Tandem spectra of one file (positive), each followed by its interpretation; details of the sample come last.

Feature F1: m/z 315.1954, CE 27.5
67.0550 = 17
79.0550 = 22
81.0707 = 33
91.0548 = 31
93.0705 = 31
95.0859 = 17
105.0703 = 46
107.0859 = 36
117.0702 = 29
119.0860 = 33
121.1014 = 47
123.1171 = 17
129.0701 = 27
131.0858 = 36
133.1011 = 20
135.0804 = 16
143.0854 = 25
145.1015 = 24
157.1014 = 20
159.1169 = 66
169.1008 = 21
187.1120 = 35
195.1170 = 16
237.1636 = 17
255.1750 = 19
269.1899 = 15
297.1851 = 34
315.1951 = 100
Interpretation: Composition C20H27O3+; not identified further. (p = 1.00).
Assigned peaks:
67.0550: C5H7+
79.0550: C6H7+
81.0707: C6H9+
91.0548: C7H7+
93.0705: C7H9+
95.0859: C7H11+
105.0703: C8H9+
107.0859: C8H11+
117.0702: C9H9+
119.0860: C9H11+
121.1014: C9H13+
123.1171: C9H15+
129.0701: C10H9+
131.0858: C10H11+
133.1011: C10H13+
135.0804: C9H11O+
143.0854: C11H11+
145.1015: C11H13+
157.1014: C12H13+
159.1169: C12H15+
169.1008: C13H13+
187.1120: C13H15O+
195.1170: C15H15+
237.1636: C18H21+ loss of C2H6O3
255.1750: C18H23O+ loss of C2H4O2
269.1899: C19H25O+ loss of CH2O2
297.1851: C20H25O2+ loss of H2O
315.1951: C20H27O3+ (precursor)

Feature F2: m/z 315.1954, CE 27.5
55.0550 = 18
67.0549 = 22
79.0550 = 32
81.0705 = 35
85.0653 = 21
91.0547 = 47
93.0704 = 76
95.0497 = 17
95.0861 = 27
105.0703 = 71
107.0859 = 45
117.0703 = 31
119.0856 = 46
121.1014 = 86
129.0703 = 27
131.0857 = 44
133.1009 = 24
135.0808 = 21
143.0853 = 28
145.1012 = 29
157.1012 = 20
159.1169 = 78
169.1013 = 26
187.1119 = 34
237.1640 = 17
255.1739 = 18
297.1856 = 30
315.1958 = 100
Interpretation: Composition C20H27O3+; not identified further. (p = 1.00).
Assigned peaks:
55.0550: C4H7+
67.0549: C5H7+
79.0550: C6H7+
81.0705: C6H9+
85.0653: C5H9O+
91.0547: C7H7+
93.0704: C7H9+
95.0497: C6H7O+
95.0861: C7H11+
105.0703: C8H9+
107.0859: C8H11+
117.0703: C9H9+
119.0856: C9H11+
121.1014: C9H13+
129.0703: C10H9+
131.0857: C10H11+
133.1009: C10H13+
135.0808: C9H11O+
143.0853: C11H11+
145.1012: C11H13+
157.1012: C12H13+
159.1169: C12H15+
169.1013: C13H13+
187.1119: C13H15O+
237.1640: C18H21+ loss of C2H6O3
255.1739: C18H23O+ loss of C2H4O2
297.1856: C20H25O2+ loss of H2O
315.1958: C20H27O3+ (precursor)

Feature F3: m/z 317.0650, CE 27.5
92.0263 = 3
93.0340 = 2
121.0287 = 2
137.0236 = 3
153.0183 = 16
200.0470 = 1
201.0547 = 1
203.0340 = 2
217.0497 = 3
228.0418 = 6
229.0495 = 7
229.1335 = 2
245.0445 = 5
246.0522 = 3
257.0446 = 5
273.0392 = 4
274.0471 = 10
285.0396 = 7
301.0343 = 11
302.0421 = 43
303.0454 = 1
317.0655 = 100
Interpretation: Composition C16H13O7+; not identified further. Likely class: Flavonoids. (p = 1.00).
Assigned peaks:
93.0340: C6H5O+
121.0287: C7H5O2+
137.0236: C7H5O3+
153.0183: C7H5O4+
203.0340: C11H7O4+
217.0497: C12H9O4+
228.0418: C13H8O4+•
229.0495: C13H9O4+ loss of C3H4O3
245.0445: C13H9O5+ loss of C3H4O2
257.0446: C14H9O5+ loss of C2H4O2
273.0392: C14H9O6+ loss of C2H4O
274.0471: C14H10O6+•
285.0396: C15H9O6+ loss of CH4O
301.0343: C15H9O7+ loss of CH4
302.0421: C15H10O7+•
317.0655: C16H13O7+ (precursor)

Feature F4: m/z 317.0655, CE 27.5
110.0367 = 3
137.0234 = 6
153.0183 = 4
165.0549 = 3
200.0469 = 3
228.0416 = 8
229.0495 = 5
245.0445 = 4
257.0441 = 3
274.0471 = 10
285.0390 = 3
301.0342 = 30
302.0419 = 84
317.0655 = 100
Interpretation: Putatively 3-O-methylquercetin (C16H12O7, [M+H]+): COc1c(-c2ccc(O)c(O)c2)oc2cc(O)cc(O)c2c1=O.
Assigned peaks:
137.0234: C7H5O3+
153.0183: C7H5O4+
229.0495: C13H9O4+ loss of C3H4O3
245.0445: C13H9O5+ loss of C3H4O2
257.0441: C14H9O5+ loss of C2H4O2
274.0471: C14H10O6+•
285.0390: C15H9O6+ loss of CH4O
301.0342: C15H9O7+ loss of CH4
302.0419: C15H10O7+•
317.0655: C16H13O7+ (precursor)

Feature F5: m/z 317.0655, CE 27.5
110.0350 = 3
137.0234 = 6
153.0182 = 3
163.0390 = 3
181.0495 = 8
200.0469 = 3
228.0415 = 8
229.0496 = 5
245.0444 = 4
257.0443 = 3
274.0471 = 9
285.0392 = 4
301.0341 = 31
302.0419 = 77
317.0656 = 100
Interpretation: [M+H]+, C16H12O7, COc1c(-c2ccc(O)c(O)c2)oc2cc(O)cc(O)c2c1=O, 3-O-methylquercetin [level 2] Alternative with the same formula: Azaleatin (COc1cc(O)cc2oc(-c3ccc(O)c(O)c3)c(O)c(=O)c12).
Assigned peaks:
137.0234: C7H5O3+
153.0182: C7H5O4+
228.0415: C13H8O4+•
229.0496: C13H9O4+ loss of C3H4O3
245.0444: C13H9O5+ loss of C3H4O2
257.0443: C14H9O5+ loss of C2H4O2
274.0471: C14H10O6+•
285.0392: C15H9O6+ loss of CH4O
301.0341: C15H9O7+ loss of CH4
302.0419: C15H10O7+•
317.0656: C16H13O7+ (precursor)

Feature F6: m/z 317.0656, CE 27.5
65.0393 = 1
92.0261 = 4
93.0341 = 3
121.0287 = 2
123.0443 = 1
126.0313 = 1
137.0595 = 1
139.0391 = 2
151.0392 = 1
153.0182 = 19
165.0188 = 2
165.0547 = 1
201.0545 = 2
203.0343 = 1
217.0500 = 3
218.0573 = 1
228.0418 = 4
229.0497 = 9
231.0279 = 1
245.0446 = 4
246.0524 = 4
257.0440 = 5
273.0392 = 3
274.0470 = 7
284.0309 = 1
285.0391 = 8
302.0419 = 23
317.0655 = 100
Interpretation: Composition C16H13O7+; not identified further. Likely class: Flavonoids. (p = 1.00).
Assigned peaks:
65.0393: C5H5+
92.0261: C6H4O+•
93.0341: C6H5O+
121.0287: C7H5O2+
123.0443: C7H7O2+
137.0595: C8H9O2+
139.0391: C7H7O3+
151.0392: C8H7O3+
153.0182: C7H5O4+
165.0188: C8H5O4+
165.0547: C9H9O3+
201.0545: C12H9O3+
203.0343: C11H7O4+
217.0500: C12H9O4+
228.0418: C13H8O4+•
229.0497: C13H9O4+ loss of C3H4O3
245.0446: C13H9O5+ loss of C3H4O2
246.0524: C13H10O5+•
257.0440: C14H9O5+ loss of C2H4O2
273.0392: C14H9O6+ loss of C2H4O
274.0470: C14H10O6+•
285.0391: C15H9O6+ loss of CH4O
302.0419: C15H10O7+•
317.0655: C16H13O7+ (precursor)

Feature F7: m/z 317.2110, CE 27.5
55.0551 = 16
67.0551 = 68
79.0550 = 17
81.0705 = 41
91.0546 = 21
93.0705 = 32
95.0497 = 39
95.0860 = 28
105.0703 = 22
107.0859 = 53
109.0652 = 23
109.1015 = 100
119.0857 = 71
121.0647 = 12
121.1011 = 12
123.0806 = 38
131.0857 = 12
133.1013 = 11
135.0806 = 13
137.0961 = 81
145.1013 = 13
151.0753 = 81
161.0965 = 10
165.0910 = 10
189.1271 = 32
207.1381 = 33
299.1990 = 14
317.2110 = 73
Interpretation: Likely formula C20H28O3 ([M+H]+, ion C20H29O3+). (p = 0.79).
Assigned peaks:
55.0551: C4H7+
67.0551: C5H7+
79.0550: C6H7+
81.0705: C6H9+
91.0546: C7H7+
93.0705: C7H9+
95.0497: C6H7O+
95.0860: C7H11+
105.0703: C8H9+
107.0859: C8H11+
109.0652: C7H9O+
109.1015: C8H13+
119.0857: C9H11+
121.0647: C8H9O+
121.1011: C9H13+
123.0806: C8H11O+
131.0857: C10H11+
133.1013: C10H13+
135.0806: C9H11O+
137.0961: C9H13O+
145.1013: C11H13+
151.0753: C9H11O2+
161.0965: C11H13O+
165.0910: C10H13O2+
189.1271: C13H17O+
207.1381: C13H19O2+
317.2110: C20H29O3+ (precursor)
Chance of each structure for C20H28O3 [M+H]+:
hydroxyretinoate, CC(C=CC1=C(C)C(O)CCC1(C)C)=CC=CC(C)=CC(=O)O 0.18
CC(C=CC1=C(C)C(=O)C(O)CC1(C)C)=CC=CC(C)=CCO 0.07
CC(C=CC=C(C)C=CC(=O)C1(C)CC(O)CC1(C)C)=CC=O 0.05
CC(C=CC=C(C)C=CC12OC1(C)CC(O)CC2(C)C)=CC=O (in silico) 0.03
none of these 0.67

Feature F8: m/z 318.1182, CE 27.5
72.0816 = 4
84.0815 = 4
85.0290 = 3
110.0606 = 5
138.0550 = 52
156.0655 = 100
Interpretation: Likely formula C13H19NO8 ([M+H]+, ion C13H20NO8+). Likely class: Organooxygen compounds. (p = 0.97).
Assigned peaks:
110.0606: C6H8NO+
138.0550: C7H8NO2+
156.0655: C7H10NO3+
Chance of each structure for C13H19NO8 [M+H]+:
CC1=CC(=O)N(CCOC2OC(CO)C(O)C(O)C2O)C1=O (in silico) 0.15
none of these 0.85

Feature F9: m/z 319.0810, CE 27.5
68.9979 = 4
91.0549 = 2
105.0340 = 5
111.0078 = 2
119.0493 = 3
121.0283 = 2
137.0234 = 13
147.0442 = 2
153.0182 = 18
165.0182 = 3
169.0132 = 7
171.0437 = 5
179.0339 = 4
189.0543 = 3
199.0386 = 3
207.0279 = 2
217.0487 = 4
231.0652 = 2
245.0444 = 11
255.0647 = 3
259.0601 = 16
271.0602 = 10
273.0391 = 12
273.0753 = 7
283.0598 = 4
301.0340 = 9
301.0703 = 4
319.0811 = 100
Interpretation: Likely formula C16H14O7 ([M+H]+, ion C16H15O7+). (p = 0.84).
Assigned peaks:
68.9979: C3HO2+
91.0549: C7H7+
105.0340: C7H5O+
111.0078: C5H3O3+
119.0493: C8H7O+
121.0283: C7H5O2+
137.0234: C7H5O3+
147.0442: C9H7O2+
153.0182: C7H5O4+
165.0182: C8H5O4+
169.0132: C7H5O5+
171.0437: C11H7O2+
179.0339: C9H7O4+
189.0543: C11H9O3+
199.0386: C12H7O3+
217.0487: C12H9O4+
231.0652: C13H11O4+ loss of C3H4O3
245.0444: C13H9O5+ loss of C3H6O2
255.0647: C15H11O4+ loss of CH2O2 + H2O
259.0601: C14H11O5+ loss of C2H4O2
271.0602: C15H11O5+ loss of CH4O2
273.0391: C14H9O6+ loss of C2H6O
273.0753: C15H13O5+ loss of CH2O2
283.0598: C16H11O5+ loss of 2 H2O
301.0703: C16H13O6+ loss of H2O
319.0811: C16H15O7+ (precursor)

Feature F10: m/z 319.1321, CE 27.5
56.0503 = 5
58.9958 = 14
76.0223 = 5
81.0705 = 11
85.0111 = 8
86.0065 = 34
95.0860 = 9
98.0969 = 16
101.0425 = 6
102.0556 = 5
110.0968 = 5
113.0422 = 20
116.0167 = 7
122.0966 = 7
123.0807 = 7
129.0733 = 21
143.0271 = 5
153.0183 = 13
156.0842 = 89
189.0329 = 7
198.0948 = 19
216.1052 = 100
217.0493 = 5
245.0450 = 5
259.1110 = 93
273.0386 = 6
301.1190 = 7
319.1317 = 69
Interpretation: Likely formula C13H22N2O5S ([M+H]+, ion C13H23N2O5S+). Likely class: Carboxylic acids and derivatives. (p = 0.95).
Assigned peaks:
56.0503: C3H6N+
58.9958: C2H3S+
76.0223: C2H6NS+
81.0705: C6H9+
85.0111: C4H5S+
86.0065: C3H4NS+
95.0860: C7H11+
98.0969: C6H12N+
101.0425: C5H9S+
102.0556: C4H8NO2+
110.0968: C7H12N+
113.0422: C6H9S+
116.0167: C4H6NOS+
122.0966: C8H12N+
123.0807: C8H11O+
129.0733: C7H13S+
143.0271: C5H7N2OS+
153.0183: C7H5O4+
156.0842: C8H14NS+
189.0329: C6H9N2O3S+
198.0948: C10H16NOS+
216.1052: C10H18NO2S+
259.1110: C11H19N2O3S+ loss of C2H4O2
319.1317: C13H23N2O5S+ (precursor)

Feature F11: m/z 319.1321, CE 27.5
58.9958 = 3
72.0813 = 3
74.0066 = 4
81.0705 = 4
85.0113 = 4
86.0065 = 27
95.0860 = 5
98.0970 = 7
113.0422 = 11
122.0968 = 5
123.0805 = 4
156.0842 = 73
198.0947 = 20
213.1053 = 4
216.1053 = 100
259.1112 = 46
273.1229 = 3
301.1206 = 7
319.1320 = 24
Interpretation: Likely formula C13H22N2O5S ([M+H]+, ion C13H23N2O5S+). Likely class: Carboxylic acids and derivatives. (p = 0.96).
Assigned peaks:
81.0705: C6H9+
85.0113: C4H5S+
86.0065: C3H4NS+
95.0860: C7H11+
98.0970: C6H12N+
113.0422: C6H9S+
122.0968: C8H12N+
156.0842: C8H14NS+
198.0947: C10H16NOS+
213.1053: C10H17N2OS+
216.1053: C10H18NO2S+
259.1112: C11H19N2O3S+ loss of C2H4O2
319.1320: C13H23N2O5S+ (precursor)

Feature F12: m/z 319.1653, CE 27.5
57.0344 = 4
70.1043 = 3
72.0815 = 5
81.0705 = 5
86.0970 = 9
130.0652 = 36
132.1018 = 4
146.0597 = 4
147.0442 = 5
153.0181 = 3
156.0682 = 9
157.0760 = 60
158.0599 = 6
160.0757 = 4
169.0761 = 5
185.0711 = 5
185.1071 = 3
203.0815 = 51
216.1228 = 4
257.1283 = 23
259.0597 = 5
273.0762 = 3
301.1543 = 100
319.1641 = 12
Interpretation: Likely formula C17H22N2O4 ([M+H]+, ion C17H23N2O4+). (p = 0.76).
Assigned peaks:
72.0815: C4H10N+
81.0705: C6H9+
86.0970: C5H12N+
130.0652: C9H8N+
147.0442: C9H7O2+
157.0760: C10H9N2+
158.0599: C10H8NO+
169.0761: C11H9N2+
185.0711: C11H9N2O+
203.0815: C11H11N2O2+
257.1283: C15H17N2O2+ loss of C2H6O2
301.1543: C17H21N2O3+ loss of H2O
319.1641: C17H23N2O4+ (precursor)

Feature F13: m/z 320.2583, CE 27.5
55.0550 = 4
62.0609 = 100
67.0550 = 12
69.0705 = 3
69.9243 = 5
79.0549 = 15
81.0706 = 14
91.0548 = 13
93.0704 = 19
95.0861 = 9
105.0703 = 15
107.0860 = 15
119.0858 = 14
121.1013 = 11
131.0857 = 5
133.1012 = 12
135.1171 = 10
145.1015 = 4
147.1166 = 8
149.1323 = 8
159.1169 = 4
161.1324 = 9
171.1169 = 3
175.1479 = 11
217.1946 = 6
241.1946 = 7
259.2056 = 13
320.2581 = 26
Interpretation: Lipid: NAE 18:4 (C20H33NO2, [M+H]+).
Assigned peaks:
62.0609: C2H8NO+
67.0550: C5H7+
79.0549: C6H7+
81.0706: C6H9+
91.0548: C7H7+
93.0704: C7H9+
95.0861: C7H11+
105.0703: C8H9+
107.0860: C8H11+
119.0858: C9H11+
121.1013: C9H13+
131.0857: C10H11+
133.1012: C10H13+
135.1171: C10H15+
145.1015: C11H13+
147.1166: C11H15+
149.1323: C11H17+
161.1324: C12H17+
175.1479: C13H19+
217.1946: C16H25+
241.1946: C18H25+ loss of C2H9NO2
259.2056: C18H27O+ loss of C2H7NO
320.2581: C20H34NO2+ (precursor)

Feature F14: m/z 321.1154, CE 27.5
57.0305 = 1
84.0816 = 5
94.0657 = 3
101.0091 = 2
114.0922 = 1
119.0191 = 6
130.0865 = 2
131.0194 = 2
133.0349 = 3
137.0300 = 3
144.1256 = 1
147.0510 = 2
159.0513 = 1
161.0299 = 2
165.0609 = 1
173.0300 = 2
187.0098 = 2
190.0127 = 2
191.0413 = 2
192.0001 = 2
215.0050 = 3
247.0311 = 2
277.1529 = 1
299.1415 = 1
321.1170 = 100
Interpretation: No confident match or formula.

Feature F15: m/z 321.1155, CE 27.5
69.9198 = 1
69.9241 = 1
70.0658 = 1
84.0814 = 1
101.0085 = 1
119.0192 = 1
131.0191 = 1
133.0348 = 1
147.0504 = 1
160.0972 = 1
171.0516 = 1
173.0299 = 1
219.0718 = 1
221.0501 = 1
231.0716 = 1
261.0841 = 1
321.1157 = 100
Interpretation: No confident match or formula.

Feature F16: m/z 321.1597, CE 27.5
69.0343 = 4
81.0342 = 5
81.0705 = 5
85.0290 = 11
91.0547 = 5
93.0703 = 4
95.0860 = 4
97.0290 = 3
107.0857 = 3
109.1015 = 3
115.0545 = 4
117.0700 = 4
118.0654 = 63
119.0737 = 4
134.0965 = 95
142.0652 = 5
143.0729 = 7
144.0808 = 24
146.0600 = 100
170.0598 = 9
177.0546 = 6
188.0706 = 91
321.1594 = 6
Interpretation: Composition C20H21N2O2+; not identified further. (p = 0.99).
Assigned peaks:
81.0342: C5H5O+
81.0705: C6H9+
85.0290: C4H5O2+
91.0547: C7H7+
118.0654: C8H8N+
134.0965: C9H12N+
142.0652: C10H8N+
144.0808: C10H10N+
146.0600: C9H8NO+
170.0598: C11H8NO+
188.0706: C11H10NO2+
321.1594: C20H21N2O2+ (precursor)

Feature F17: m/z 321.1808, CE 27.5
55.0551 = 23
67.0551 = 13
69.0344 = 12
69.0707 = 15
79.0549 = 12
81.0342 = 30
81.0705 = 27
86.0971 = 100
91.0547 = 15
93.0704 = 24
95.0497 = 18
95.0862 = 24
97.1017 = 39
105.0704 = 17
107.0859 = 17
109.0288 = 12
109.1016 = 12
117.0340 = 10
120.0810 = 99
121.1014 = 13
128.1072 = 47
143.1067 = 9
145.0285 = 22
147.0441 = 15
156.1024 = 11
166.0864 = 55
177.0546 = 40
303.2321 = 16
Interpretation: Likely formula C17H24N2O4 ([M+H]+, ion C17H25N2O4+). Likely class: Carboxylic acids and derivatives. (p = 0.97).
Assigned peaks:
55.0551: C4H7+
67.0551: C5H7+
69.0344: C4H5O+
69.0707: C5H9+
79.0549: C6H7+
81.0342: C5H5O+
81.0705: C6H9+
86.0971: C5H12N+
91.0547: C7H7+
93.0704: C7H9+
95.0497: C6H7O+
95.0862: C7H11+
97.1017: C7H13+
105.0704: C8H9+
107.0859: C8H11+
109.0288: C6H5O2+
109.1016: C8H13+
117.0340: C8H5O+
120.0810: C8H10N+
121.1014: C9H13+
128.1072: C7H14NO+
143.1067: C8H15O2+
145.0285: C9H5O2+
147.0441: C9H7O2+
156.1024: C8H14NO2+
166.0864: C9H12NO2+
177.0546: C10H9O3+
Chance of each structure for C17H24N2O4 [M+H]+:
CCC(C)C(NC(C)=O)C(=O)NC(Cc1ccccc1)C(=O)O (in silico) 0.11
CC(=O)NC(CC(C)C)C(=O)NC(Cc1ccccc1)C(=O)O 0.06
none of these 0.83

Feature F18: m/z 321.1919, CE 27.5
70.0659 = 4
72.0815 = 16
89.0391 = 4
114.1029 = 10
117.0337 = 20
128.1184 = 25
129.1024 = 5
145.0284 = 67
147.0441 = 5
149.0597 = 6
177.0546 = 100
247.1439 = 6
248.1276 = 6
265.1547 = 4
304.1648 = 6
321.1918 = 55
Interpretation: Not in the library, but it fragments like Feruloyl agmatine (COc1cc(C=CC(=O)NCCCCN=C(N)N)ccc1O) offset by +14.0157 = +CH2. Ion C16H25N4O3+, neutral C16H24N4O3. The scaffold is a hypothesis.
Assigned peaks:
114.1029: C5H12N3+
117.0337: C8H5O+
128.1184: C6H14N3+
129.1024: C6H13N2O+
145.0284: C9H5O2+
149.0597: C9H9O2+
177.0546: C10H9O3+
247.1439: C14H19N2O2+ loss of C2H6N2O
248.1276: C14H18NO3+ loss of C2H7N3
304.1648: C16H22N3O3+ loss of NH3
321.1918: C16H25N4O3+ (precursor)

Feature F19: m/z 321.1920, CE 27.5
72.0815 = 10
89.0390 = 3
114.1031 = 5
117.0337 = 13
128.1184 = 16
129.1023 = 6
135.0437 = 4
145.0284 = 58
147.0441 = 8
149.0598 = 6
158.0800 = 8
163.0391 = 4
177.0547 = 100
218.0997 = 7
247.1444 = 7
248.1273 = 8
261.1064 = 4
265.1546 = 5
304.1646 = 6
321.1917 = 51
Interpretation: Likely formula C16H24N4O3 ([M+H]+, ion C16H25N4O3+). Likely class: Cinnamic acids and derivatives. (p = 0.94).
Assigned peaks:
72.0815: C4H10N+
114.1031: C5H12N3+
117.0337: C8H5O+
128.1184: C6H14N3+
129.1023: C6H13N2O+
145.0284: C9H5O2+
147.0441: C9H7O2+
149.0598: C9H9O2+
163.0391: C9H7O3+
177.0547: C10H9O3+
247.1444: C14H19N2O2+ loss of C2H6N2O
265.1546: C14H21N2O3+ loss of C2H4N2
321.1917: C16H25N4O3+ (precursor)
Chance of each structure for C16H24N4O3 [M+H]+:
CN=C(N)NCCCCNC(=O)C=Cc1ccc(O)c(OC)c1 (in silico) 0.20
none of these 0.80

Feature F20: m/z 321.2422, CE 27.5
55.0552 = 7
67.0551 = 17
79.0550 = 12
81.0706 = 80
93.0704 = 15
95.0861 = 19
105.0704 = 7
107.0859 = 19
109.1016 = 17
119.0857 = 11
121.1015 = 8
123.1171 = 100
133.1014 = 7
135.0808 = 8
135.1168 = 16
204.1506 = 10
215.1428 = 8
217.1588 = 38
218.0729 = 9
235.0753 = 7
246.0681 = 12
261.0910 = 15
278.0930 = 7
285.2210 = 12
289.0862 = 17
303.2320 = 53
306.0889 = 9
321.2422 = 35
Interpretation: Likely formula C20H32O3 ([M+H]+, ion C20H33O3+). (p = 0.92).
Assigned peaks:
55.0552: C4H7+
67.0551: C5H7+
79.0550: C6H7+
81.0706: C6H9+
93.0704: C7H9+
95.0861: C7H11+
105.0704: C8H9+
107.0859: C8H11+
109.1016: C8H13+
119.0857: C9H11+
121.1015: C9H13+
123.1171: C9H15+
133.1014: C10H13+
135.0808: C9H11O+
135.1168: C10H15+
217.1588: C15H21O+
285.2210: C20H29O+ loss of 2 H2O
303.2320: C20H31O2+ loss of H2O
321.2422: C20H33O3+ (precursor)
Chance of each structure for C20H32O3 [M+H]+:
C=CC(C)(O)CCC1C(C)=CC(=O)C2C(C)(C)CC(O)CC12C 0.12
C=CC(C)(O)CCC1(O)C(C)=CC(=O)C2C(C)(C)CCCC21C 0.08
none of these 0.80

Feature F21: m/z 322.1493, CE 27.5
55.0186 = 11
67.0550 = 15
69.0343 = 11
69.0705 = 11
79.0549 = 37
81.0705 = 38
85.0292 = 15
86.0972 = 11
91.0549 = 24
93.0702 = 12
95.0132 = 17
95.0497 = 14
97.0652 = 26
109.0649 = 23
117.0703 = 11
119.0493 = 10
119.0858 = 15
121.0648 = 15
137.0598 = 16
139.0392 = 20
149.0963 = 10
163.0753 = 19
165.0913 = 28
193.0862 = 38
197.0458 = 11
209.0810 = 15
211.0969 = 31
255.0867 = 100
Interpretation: Likely formula C13H20O8 ([M+NH4]+, ion C13H24NO8+). (p = 0.98).
Assigned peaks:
55.0186: C3H3O+
67.0550: C5H7+
69.0343: C4H5O+
69.0705: C5H9+
79.0549: C6H7+
81.0705: C6H9+
85.0292: C4H5O2+
91.0549: C7H7+
93.0702: C7H9+
95.0132: C5H3O2+
95.0497: C6H7O+
97.0652: C6H9O+
109.0649: C7H9O+
117.0703: C9H9+
119.0493: C8H7O+
119.0858: C9H11+
121.0648: C8H9O+
137.0598: C8H9O2+
139.0392: C7H7O3+
149.0963: C10H13O+
163.0753: C10H11O2+
165.0913: C10H13O2+
193.0862: C11H13O3+
209.0810: C11H13O4+
211.0969: C11H15O4+
255.0867: C12H15O6+ loss of CH9NO2

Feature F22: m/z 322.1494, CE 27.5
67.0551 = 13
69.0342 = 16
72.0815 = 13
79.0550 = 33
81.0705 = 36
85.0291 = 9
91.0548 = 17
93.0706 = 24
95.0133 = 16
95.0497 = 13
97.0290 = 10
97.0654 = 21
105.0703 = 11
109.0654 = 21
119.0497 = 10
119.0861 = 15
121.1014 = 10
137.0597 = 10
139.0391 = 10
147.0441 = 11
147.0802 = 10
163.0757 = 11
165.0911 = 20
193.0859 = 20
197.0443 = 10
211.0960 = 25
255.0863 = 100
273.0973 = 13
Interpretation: Likely formula C13H20O8 ([M+NH4]+, ion C13H24NO8+). (p = 0.97).
Assigned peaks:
67.0551: C5H7+
69.0342: C4H5O+
79.0550: C6H7+
81.0705: C6H9+
85.0291: C4H5O2+
91.0548: C7H7+
93.0706: C7H9+
95.0133: C5H3O2+
95.0497: C6H7O+
97.0290: C5H5O2+
97.0654: C6H9O+
105.0703: C8H9+
109.0654: C7H9O+
119.0497: C8H7O+
119.0861: C9H11+
121.1014: C9H13+
137.0597: C8H9O2+
139.0391: C7H7O3+
147.0441: C9H7O2+
147.0802: C10H11O+
163.0757: C10H11O2+
165.0911: C10H13O2+
193.0859: C11H13O3+
211.0960: C11H15O4+
255.0863: C12H15O6+ loss of CH9NO2
273.0973: C12H17O7+ loss of CH7NO

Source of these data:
Study organism: Albizia julibrissin
MS platform: Q Exactive
Project: Reference metabolome of Albizia julibrissin, several tissues, redundant spectra removed
